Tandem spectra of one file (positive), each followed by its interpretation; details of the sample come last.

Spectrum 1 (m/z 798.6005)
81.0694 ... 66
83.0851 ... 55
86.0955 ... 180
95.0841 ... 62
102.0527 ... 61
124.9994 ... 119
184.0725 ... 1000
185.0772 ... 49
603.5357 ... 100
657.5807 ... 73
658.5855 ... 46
Peaks explained: 657.5807 C43H77O4+, 95.0841 C7H11+, 86.0955 C5H12N+, 81.0694 C6H9+. The ion is C45H85NO8P+. Likely class: Glycerophospholipids. Elutes at 7.3 min.

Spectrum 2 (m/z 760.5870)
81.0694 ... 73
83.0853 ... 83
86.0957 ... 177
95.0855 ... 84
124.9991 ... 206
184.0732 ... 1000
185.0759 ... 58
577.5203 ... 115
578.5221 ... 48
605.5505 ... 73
Peaks explained: 95.0855 C7H11+, 86.0957 C5H12N+, 83.0853 C6H11+, 81.0694 C6H9+. Lipid: PC 34:1 (C42H82NO8P, [M+H]+). Only the total of carbons and double bonds is known. Elutes at 6.7 min.

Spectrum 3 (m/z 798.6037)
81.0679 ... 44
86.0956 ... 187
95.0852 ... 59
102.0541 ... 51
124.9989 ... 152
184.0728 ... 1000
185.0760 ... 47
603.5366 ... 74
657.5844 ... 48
Assigned ions: 95.0852 C7H11+, 86.0956 C5H12N+. Precursor ion composition C45H85NO8P+; no structure assigned. Elutes at 6.7 min.

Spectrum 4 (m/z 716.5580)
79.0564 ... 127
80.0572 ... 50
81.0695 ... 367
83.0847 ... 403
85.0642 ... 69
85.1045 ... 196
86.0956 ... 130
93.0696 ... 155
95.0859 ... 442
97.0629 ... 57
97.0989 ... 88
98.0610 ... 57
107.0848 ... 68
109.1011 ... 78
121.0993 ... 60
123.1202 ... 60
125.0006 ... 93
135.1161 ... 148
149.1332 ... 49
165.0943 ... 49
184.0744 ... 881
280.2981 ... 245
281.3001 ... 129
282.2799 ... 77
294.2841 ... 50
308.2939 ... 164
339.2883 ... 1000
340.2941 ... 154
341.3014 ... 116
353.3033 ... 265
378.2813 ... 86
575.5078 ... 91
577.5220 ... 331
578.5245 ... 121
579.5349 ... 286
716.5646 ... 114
Assigned ions: 579.5349 C37H71O4+, 353.3033 C22H41O3+, 339.2883 C21H39O3+, 95.0859 C7H11+, 83.0847 C6H11+, 81.0695 C6H9+. The ion is C40H79NO7P+. Likely class: Glycerophospholipids. Elutes at 7.3 min.

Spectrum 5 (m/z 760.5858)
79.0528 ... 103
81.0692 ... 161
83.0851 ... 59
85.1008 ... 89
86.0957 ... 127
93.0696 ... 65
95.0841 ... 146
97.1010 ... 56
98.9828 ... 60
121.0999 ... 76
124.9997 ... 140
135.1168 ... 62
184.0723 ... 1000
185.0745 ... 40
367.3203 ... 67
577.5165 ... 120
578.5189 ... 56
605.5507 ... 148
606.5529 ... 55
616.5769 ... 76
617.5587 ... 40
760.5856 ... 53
Peaks explained: 605.5507 C39H73O4+, 81.0692 C6H9+. Level 3: PC 34:1 | C42H82NO8P | [M+H]+. Sum composition; the individual chains are not resolved. Elutes at 7.3 min.

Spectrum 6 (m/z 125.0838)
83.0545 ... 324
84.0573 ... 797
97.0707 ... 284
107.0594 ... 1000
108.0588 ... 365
No annotation. Elutes at 7.2 min.

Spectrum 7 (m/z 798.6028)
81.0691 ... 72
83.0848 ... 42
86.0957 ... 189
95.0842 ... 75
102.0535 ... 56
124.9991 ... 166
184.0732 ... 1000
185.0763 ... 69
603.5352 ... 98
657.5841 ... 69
Peaks explained: 102.0535 C4H8NO2+, 95.0842 C7H11+, 86.0957 C5H12N+, 83.0848 C6H11+, 81.0691 C6H9+. Formula only (level 4): ion C45H85NO8P+; adduct uncertain. Elutes at 7.0 min.

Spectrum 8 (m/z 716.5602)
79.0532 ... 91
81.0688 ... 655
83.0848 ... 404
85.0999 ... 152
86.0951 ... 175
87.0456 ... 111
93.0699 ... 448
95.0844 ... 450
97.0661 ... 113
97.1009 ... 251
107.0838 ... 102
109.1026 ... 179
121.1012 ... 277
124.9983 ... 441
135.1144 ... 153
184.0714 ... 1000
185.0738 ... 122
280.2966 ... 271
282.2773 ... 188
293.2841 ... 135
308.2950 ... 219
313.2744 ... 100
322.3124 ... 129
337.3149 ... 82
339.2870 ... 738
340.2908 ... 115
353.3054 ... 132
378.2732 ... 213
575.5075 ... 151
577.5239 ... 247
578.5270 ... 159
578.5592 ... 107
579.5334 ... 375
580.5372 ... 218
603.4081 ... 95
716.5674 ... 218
Peaks explained: 339.2870 C21H39O3+, 95.0844 C7H11+, 81.0688 C6H9+. Lipid: PC O-32:2 (C40H78NO7P, [M+H]+). Elutes at 7.4 min.

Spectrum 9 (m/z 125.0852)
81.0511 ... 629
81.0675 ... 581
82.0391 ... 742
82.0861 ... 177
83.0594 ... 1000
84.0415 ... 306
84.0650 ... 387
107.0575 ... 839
Not annotated. Elutes at 7.2 min.

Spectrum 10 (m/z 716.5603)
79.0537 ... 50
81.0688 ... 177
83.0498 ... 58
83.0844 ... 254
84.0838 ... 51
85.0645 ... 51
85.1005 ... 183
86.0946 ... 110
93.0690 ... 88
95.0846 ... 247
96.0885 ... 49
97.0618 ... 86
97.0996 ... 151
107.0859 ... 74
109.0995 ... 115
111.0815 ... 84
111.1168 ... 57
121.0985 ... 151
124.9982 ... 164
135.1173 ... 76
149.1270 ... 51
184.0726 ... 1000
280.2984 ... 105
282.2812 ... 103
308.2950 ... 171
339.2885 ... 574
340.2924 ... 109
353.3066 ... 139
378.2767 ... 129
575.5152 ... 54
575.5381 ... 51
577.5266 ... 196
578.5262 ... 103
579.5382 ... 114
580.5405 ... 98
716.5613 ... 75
Main product ions: 577.5266 C34H74O4P+, 339.2885 C21H39O3+, 95.0846 C7H11+, 83.0844 C6H11+. The ion is C40H79NO7P+. Likely class: Glycerophospholipids. Elutes at 6.9 min.

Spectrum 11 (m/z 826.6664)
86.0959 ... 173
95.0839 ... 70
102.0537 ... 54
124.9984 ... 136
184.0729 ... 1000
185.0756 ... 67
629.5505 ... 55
Assigned ions: 629.5505 C41H73O4+, 102.0537 C4H8NO2+, 95.0839 C7H11+, 86.0959 C5H12N+. Level 3: PC O-40:3 | C48H92NO7P | [M+H]+. Elutes at 7.4 min.

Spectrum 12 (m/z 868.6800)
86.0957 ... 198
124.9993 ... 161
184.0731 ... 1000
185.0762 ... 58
phosphatidylcholine; PC 42:3; C50H94NO8P; [M+H]+. Only the total of carbons and double bonds is known. Elutes at 7.0 min.

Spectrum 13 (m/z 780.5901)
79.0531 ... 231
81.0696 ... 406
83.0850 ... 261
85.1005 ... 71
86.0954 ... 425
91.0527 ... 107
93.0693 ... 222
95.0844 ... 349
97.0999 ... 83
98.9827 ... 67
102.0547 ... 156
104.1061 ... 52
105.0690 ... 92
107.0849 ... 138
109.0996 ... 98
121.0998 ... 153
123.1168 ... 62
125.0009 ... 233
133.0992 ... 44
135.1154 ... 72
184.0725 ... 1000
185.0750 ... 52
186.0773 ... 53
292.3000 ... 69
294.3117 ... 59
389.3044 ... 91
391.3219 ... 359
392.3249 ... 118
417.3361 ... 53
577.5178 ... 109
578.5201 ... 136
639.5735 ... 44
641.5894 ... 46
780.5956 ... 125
Main product ions: 95.0844 C7H11+, 86.0954 C5H12N+, 81.0696 C6H9+. Best ion formula, uncertain: C45H83NO7P+. Likely class: Glycerophospholipids. Elutes at 6.9 min.

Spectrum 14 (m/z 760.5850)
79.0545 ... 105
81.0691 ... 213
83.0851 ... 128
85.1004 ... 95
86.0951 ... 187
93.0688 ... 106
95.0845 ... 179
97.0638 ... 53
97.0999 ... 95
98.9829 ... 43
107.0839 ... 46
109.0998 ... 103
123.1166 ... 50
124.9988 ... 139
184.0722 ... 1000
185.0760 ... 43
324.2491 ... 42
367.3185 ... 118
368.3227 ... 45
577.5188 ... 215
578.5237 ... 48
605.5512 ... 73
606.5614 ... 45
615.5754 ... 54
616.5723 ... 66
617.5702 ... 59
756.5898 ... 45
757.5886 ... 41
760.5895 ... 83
Assigned ions: 367.3185 C23H43O3+, 95.0845 C7H11+, 93.0688 C7H9+, 86.0951 C5H12N+, 83.0851 C6H11+, 81.0691 C6H9+. phosphatidylcholine; PC 34:1; C42H82NO8P; [M+H]+. Elutes at 7.4 min.

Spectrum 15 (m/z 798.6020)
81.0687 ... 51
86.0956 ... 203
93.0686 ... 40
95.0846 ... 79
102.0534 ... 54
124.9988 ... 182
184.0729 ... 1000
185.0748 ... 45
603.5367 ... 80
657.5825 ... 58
Main product ions: 102.0534 C4H8NO2+, 95.0846 C7H11+, 86.0956 C5H12N+. Formula only (level 4): ion C45H85NO8P+; adduct uncertain. Elutes at 6.7 min.

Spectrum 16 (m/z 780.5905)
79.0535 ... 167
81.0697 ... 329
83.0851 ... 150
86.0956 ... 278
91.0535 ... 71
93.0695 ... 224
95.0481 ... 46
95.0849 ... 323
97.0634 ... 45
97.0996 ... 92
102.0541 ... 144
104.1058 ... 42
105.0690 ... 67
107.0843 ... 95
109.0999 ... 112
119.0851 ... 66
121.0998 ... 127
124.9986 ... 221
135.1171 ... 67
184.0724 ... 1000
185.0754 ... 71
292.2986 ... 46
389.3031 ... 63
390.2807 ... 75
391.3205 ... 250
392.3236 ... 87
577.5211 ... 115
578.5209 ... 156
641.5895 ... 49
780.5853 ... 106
Best ion formula, uncertain: C45H83NO7P+. Likely class: Glycerophospholipids. Elutes at 6.9 min.

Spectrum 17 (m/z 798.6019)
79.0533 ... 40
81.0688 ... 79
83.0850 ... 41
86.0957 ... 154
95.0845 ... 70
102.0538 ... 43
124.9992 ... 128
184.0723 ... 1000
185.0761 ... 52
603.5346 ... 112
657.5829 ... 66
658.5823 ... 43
Fragments: 86.0957 C5H12N+, 81.0688 C6H9+. Level 4: C45H85NO8P+. Elutes at 7.0 min.

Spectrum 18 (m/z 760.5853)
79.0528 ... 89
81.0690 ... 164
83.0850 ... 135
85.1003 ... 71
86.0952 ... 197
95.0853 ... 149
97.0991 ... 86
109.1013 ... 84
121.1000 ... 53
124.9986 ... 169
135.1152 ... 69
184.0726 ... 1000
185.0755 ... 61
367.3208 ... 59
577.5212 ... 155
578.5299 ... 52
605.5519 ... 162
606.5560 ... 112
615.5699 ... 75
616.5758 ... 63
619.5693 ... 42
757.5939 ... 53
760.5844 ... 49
Fragments: 95.0853 C7H11+, 86.0952 C5H12N+, 81.0690 C6H9+. [M+H]+ of PC 34:1, C42H82NO8P (rule-based lipid annotation). Elutes at 7.3 min.

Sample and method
Organism or sample type: Mus musculus
MS platform: maXis
Dataset: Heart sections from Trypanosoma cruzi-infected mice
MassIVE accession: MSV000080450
